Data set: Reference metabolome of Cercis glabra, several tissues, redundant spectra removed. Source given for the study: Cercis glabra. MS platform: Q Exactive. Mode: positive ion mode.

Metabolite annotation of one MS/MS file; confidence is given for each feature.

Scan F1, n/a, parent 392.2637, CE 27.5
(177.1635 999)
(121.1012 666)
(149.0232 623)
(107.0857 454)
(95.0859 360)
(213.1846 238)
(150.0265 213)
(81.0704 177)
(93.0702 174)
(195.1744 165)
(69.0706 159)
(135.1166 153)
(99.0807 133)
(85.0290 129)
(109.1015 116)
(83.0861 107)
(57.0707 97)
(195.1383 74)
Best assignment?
Ion C19H38NO7+, likely [M+NH4]+ of C19H34O7; structure open. (p = 0.98).
Annotated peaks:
  m/z 57.0707 C4H9+
  m/z 69.0706 C5H9+
  m/z 81.0704 C6H9+
  m/z 83.0861 C6H11+
  m/z 85.0290 C4H5O2+
  m/z 93.0702 C7H9+
  m/z 95.0859 C7H11+
  m/z 99.0807 C6H11O+
  m/z 107.0857 C8H11+
  m/z 109.1015 C8H13+
  m/z 121.1012 C9H13+
  m/z 135.1166 C10H15+
  m/z 149.0232 C8H5O3+
  m/z 177.1635 C13H21+
  m/z 195.1383 C12H19O2+
  m/z 195.1744 C13H23O+
  m/z 213.1846 C13H25O2+

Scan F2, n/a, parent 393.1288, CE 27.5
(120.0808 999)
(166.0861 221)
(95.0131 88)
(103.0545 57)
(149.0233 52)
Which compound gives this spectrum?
Level 4: C18H20N2O8 | [M+H]+.
Annotated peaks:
  m/z 95.0131 C5H3O2+
  m/z 103.0545 C8H7+
  m/z 120.0808 C8H10N+
  m/z 149.0233 C8H5O3+
  m/z 166.0861 C9H12NO2+

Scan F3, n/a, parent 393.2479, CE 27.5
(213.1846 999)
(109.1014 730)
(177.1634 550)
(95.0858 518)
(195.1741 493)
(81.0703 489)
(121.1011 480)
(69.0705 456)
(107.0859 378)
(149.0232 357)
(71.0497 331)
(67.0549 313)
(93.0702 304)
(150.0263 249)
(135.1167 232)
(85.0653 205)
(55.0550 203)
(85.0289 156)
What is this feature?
Ion C19H37O8+, likely [M+H]+ of C19H36O8; structure open. Class: Prenol lipids. (p = 0.94).
Annotated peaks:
  m/z 55.0550 C4H7+
  m/z 67.0549 C5H7+
  m/z 69.0705 C5H9+
  m/z 71.0497 C4H7O+
  m/z 81.0703 C6H9+
  m/z 85.0289 C4H5O2+
  m/z 85.0653 C5H9O+
  m/z 93.0702 C7H9+
  m/z 95.0858 C7H11+
  m/z 107.0859 C8H11+
  m/z 109.1014 C8H13+
  m/z 121.1011 C9H13+
  m/z 135.1167 C10H15+
  m/z 149.0232 C8H5O3+
  m/z 177.1634 C13H21+
  m/z 195.1741 C13H23O+
  m/z 213.1846 C13H25O2+
